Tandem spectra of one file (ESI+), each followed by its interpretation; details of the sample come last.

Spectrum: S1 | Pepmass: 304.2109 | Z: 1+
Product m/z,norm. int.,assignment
60.082,130,C3H10N+
83.086,27,
85.028,1000,C4H5O2+
103.040,56,
111.118,26,
114.875,31,
123.118,33,
125.097,70,C8H13O+
130.065,204,C9H8N+
145.052,150,
216.037,32,
227.130,38,
263.904,215,
304.210,714,C15H30NO5+ precursor
$$$$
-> acylcarnitine; CAR 8:0;O; C15H29NO5; [M+H]+. Elutes at 2.3 min.

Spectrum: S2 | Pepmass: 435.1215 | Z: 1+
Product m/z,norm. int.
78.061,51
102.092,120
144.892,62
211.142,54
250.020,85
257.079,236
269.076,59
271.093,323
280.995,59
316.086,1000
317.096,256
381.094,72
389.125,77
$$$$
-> Unknown. Elutes at 2.3 min.

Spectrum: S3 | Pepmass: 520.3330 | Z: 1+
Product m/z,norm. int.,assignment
87.044,54,C4H7O2+
89.060,1000,C4H9O2+
133.086,560,C6H13O3+
134.090,43,
177.112,165,C8H17O4+
230.763,21,
469.333,24,
503.317,39,
$$$$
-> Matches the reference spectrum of undecaethylene glycol. Formula C22H46O12, ion [M+NH4]+, structure OCCOCCOCCOCCOCCOCCOCCOCCOCCOCCOCCO. (Organic oxygen compounds / Organooxygen compounds). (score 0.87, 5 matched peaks). Elutes at 2.3 min.

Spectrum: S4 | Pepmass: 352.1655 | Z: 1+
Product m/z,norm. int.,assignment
120.081,1000,C8H10N+ phenylalanine immonium
121.084,104,
130.067,23,
146.060,48,C9H8NO+
159.091,36,C10H11N2+ tryptophan immonium
175.087,43,C10H11N2O+
188.071,530,C11H10NO2+
189.074,82,
205.097,337,C11H13N2O2+
206.100,57,
352.164,97,C20H22N3O3+ precursor
$$$$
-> Neutral formula C20H21N3O3 ([M+H]+); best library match H-phe-trp-oh, SMILES NC(Cc1ccccc1)C(=O)NC(Cc1c[nH]c2ccccc12)C(=O)O. Belongs to Organic acids and derivatives > Carboxylic acids and derivatives. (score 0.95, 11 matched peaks). Elutes at 2.4 min.

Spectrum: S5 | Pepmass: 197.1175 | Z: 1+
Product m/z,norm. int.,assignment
58.066,63,
74.097,36,
91.054,93,C7H7+
93.070,96,C7H9+
95.049,34,C6H7O+
105.070,56,C8H9+ loss of C3H8O3
107.085,335,C8H11+ loss of C3H6O3
108.089,39,
109.101,30,C8H13+ loss of C3H4O3
119.085,40,C9H11+ loss of C2H6O3
121.065,40,C8H9O+ loss of C3H8O2
125.003,51,
126.956,56,
133.101,350,C10H13+ loss of CH2O2 + H2O
134.104,48,
135.117,595,C10H15+ loss of CH2O3
136.120,86,
137.096,32,C9H13O+ loss of C2H4O2
140.143,38,
144.966,42,
151.112,51,C10H15O+ loss of CH2O2
158.003,31,
161.096,287,C11H13O+ loss of 2 H2O
162.099,39,
174.985,78,
179.107,1000,C11H15O2+ loss of H2O
180.110,168,
197.117,978,C11H17O3+ precursor
$$$$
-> [M+H]+ of Loliolide (C11H16O3); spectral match. CC1(C)CC(O)CC2(C)OC(=O)C=C12. Compound class: Organoheterocyclic compounds > Benzofurans. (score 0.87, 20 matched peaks). Elutes at 2.4 min.

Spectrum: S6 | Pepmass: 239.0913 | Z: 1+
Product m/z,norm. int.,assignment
147.080,29,
165.054,58,C9H9O3+ loss of C3H6O2
175.075,30,
177.091,23,
179.070,978,C10H11O3+ loss of C2H4O2
180.073,132,
193.086,1000,C11H13O3+ loss of CH2O2
194.089,152,
221.081,113,C12H13O4+ loss of H2O
239.091,301,C12H15O5+ precursor
$$$$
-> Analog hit: 3-hydroxy-4,6-nonadienoic acid | CCC=CC=CC(O)CC(=O)O | [M+H-H2O]+ | delta +86.0004 | +C3H2O3. That gives C12H15O5+. The formula is firmer than the structure. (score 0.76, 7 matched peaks). Elutes at 2.4 min.

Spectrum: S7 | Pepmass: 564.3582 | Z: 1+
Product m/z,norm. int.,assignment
53.985,40,
87.045,43,C4H7O2+
89.060,1000,C4H9O2+
94.114,42,
107.071,47,
133.086,730,C6H13O3+
169.873,47,
177.113,121,C8H17O4+
192.082,59,C14H10N+
523.838,54,
$$$$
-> C24H50O13, seen as [M+NH4]+; assigned to dodecaethylene glycol, OCCOCCOCCOCCOCCOCCOCCOCCOCCOCCOCCOCCO. Class: Organooxygen compounds. Elutes at 2.4 min.
Possible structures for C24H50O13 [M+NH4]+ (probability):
dodecaethylene glycol, OCCOCCOCCOCCOCCOCCOCCOCCOCCOCCOCCOCCO, p=96%
none of these, p=4%

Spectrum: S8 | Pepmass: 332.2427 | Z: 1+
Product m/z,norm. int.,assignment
53.024,30,
60.081,54,C3H10N+
81.070,170,C6H9+
84.045,44,
85.028,1000,C4H5O2+
86.032,75,
89.115,41,
95.086,63,C7H11+
123.118,249,
135.005,48,
135.118,39,
143.096,91,
177.007,46,
190.127,63,
202.109,88,
216.125,75,
220.020,148,
225.023,52,
250.157,50,
267.034,44,
332.243,438,C17H34NO5+ precursor
$$$$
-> acylcarnitine; CAR 10:0;O; C17H33NO5; [M+H]+. Only the carbons, unsaturation and extra oxygens of the chain are known. Elutes at 2.5 min.

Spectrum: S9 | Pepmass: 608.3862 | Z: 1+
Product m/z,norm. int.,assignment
70.001,40,
70.037,38,
70.066,64,
72.082,65,
87.045,99,C4H7O2+
89.060,1000,C4H9O2+
131.881,42,
133.086,664,C6H13O3+
154.177,47,
177.114,189,C11H15NO+•
582.379,51,
597.643,53,
$$$$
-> C26H54O14, seen as [M+NH4]+; assigned to HO-PEG13-OH, OCCOCCOCCOCCOCCOCCOCCOCCOCCOCCOCCOCCOCCO. Class: Organooxygen compounds. Elutes at 2.5 min.
Possible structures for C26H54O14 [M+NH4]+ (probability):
HO-PEG13-OH, OCCOCCOCCOCCOCCOCCOCCOCCOCCOCCOCCOCCOCCO, p=95%
none of these, p=5%

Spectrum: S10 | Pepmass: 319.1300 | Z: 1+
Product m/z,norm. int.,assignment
55.019,24,
91.929,22,
138.056,25,
164.073,35,
210.092,28,
213.103,23,
226.074,230,C13H10N2O2+•
227.080,36,
227.121,22,
228.104,24,
229.097,210,C13H13N2O2+ loss of C3H6O3
230.104,27,
240.092,93,
241.074,37,
241.097,980,C14H13N2O2+ loss of C2H6O3
242.100,207,
255.112,153,C15H15N2O2+ loss of CH2O2 + H2O
256.096,543,C15H14NO3+ loss of CH5NO2
257.100,133,
283.107,1000,C16H15N2O3+ loss of 2 H2O
284.112,200,
301.117,256,C16H17N2O4+ loss of H2O
302.106,147,
$$$$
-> Ion C16H19N2O5+, likely [M+H]+ of C16H18N2O5; structure open. Elutes at 2.5 min.
Possible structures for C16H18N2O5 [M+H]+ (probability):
C=CC1=C(C)C(=O)NC1(O)C=C1NC(=O)C(CCC(=O)O)=C1C, p=19%
C=CC1=C(C)C(=O)NC1=CC1(O)NC(=O)C(CCC(=O)O)=C1C, p=8%
C=CC1=C(C)C(O)(C=C2NC(=O)C(CCC(=O)O)=C2C)NC1=O, p=6%
none of these, p=67%

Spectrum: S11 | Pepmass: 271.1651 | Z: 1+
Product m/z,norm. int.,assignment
55.055,98,C4H7+
67.055,23,
69.071,45,C5H9+
81.070,25,
83.060,100,C4H7N2+
83.086,43,C6H11+
84.044,339,C4H6NO+
97.102,158,C7H13+
101.071,168,C4H9N2O+
125.096,257,C8H13O+
129.066,301,C5H9N2O2+
130.050,1000,C5H8NO3+
131.055,64,
142.123,108,C8H16NO+
147.076,350,C5H11N2O3+
254.141,24,
271.164,76,C13H23N2O4+ precursor
$$$$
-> Ion C13H23N2O4+, likely [M+H]+ of C13H22N2O4; structure open. Class: Carboxylic acids and derivatives. Elutes at 2.6 min.

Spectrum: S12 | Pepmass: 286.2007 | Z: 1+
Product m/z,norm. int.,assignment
60.081,101,C3H10N+
85.028,1000,C4H5O2+
86.032,50,
97.101,50,C7H13+
125.096,27,
144.102,21,
227.128,121,C12H19O4+ loss of C3H9N
286.200,410,C15H28NO4+ precursor
$$$$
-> Ion formula C15H28NO4+; adduct and structure open. Class: Fatty Acyls. Elutes at 2.7 min.

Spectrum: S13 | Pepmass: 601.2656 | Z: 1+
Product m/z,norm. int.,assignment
191.120,43,
224.107,131,C15H14NO+
225.106,76,
227.118,82,C14H15N2O+
241.133,58,C15H17N2O+
255.087,52,
255.112,1000,C15H15N2O2+
256.116,185,
257.132,48,C20H17+
267.116,79,C21H15+
283.107,135,C16H15N2O3+
284.132,40,
285.122,365,C16H17N2O3+
286.125,72,
299.138,184,C17H19N2O3+
300.145,131,C14H22NO6+
301.086,43,C20H13O3+
301.122,717,C21H17O2+
301.158,377,C22H21O+
302.125,143,
302.162,66,
351.140,33,
393.146,60,
411.156,57,C22H23N2O6+
601.265,83,C33H37N4O7+ precursor
$$$$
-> Ion C33H37N4O7+, likely [M+H]+ of C33H36N4O7; structure open. Class: Tetrapyrroles and derivatives. Elutes at 2.8 min.

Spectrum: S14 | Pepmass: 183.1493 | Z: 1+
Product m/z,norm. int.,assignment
57.070,113,C4H9+
72.081,1000,C4H10N+
73.084,54,
100.076,131,C5H10NO+ loss of C5H9N
156.138,92,C9H18NO+ loss of HCN
$$$$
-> Ion formula C10H19N2O+; adduct and structure open. Elutes at 2.8 min.

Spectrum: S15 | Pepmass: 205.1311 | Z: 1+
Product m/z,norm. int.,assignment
60.045,15,
128.951,17,
163.940,16,
178.120,723,C9H17NNaO+ loss of HCN
179.124,92,
196.131,21,
205.131,1000,C10H18N2NaO+ precursor
$$$$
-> Ion formula C10H18N2NaO+; adduct and structure open. Elutes at 2.8 min.

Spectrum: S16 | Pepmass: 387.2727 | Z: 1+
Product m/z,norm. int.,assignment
178.120,134,C9H17NNaO+
205.131,1000,C10H18N2NaO+
206.135,134,
$$$$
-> Ion formula C20H36N4NaO2+; adduct and structure open. Elutes at 2.8 min.

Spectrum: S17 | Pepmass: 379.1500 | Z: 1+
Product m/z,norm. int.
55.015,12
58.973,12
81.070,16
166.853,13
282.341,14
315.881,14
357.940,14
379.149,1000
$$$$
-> No annotation. Elutes at 2.8 min.

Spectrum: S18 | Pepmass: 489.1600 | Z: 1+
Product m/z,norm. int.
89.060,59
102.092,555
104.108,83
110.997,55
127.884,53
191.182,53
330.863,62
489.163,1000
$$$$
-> No annotation. Elutes at 2.9 min.

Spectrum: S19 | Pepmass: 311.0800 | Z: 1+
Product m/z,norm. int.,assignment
68.050,47,
85.028,62,
92.049,186,C6H6N+
108.044,495,C6H6NO+
109.048,33,
110.060,38,C6H8NO+
127.050,33,C5H7N2O2+
154.061,45,C6H8N3O2+
155.069,68,
156.011,846,C6H6NO2S+
156.076,995,C6H10N3O2+
157.015,64,
157.080,75,
158.006,23,
173.058,43,
218.023,137,C6H8N3O4S+ loss of C6H7N
230.079,43,
245.103,215,C12H13N4O2+ loss of H2O2S
246.106,35,
311.079,1000,C12H15N4O4S+ precursor
$$$$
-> C12H14N4O4S, seen as [M+H]+. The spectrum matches Sulfadimethoxine, COc1cc(NS(=O)(=O)c2ccc(N)cc2)nc(OC)n1 (MSI level 2). The isomer Sulfadoxine (COc1ncnc(NS(=O)(=O)c2ccc(N)cc2)c1OC) fits about as well. (Benzenoids / Benzene and substituted derivatives). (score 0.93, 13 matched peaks). Elutes at 2.9 min.

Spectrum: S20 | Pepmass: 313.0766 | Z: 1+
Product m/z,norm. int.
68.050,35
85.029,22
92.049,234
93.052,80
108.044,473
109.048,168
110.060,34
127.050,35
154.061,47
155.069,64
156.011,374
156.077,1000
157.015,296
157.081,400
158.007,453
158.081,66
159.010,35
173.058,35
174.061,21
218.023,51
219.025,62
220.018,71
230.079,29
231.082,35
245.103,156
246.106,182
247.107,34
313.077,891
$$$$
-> Unknown. Elutes at 3.0 min.

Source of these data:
Organism: Homo sapiens
Mass spectrometer: Q Exactive
Preparation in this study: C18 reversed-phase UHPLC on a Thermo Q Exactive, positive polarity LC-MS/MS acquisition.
Method: C18 RP-UHPLC, positive mode, Q Exactive
Material: blood plasma
Data set: ONR HumanStudy
Tags: Sleep
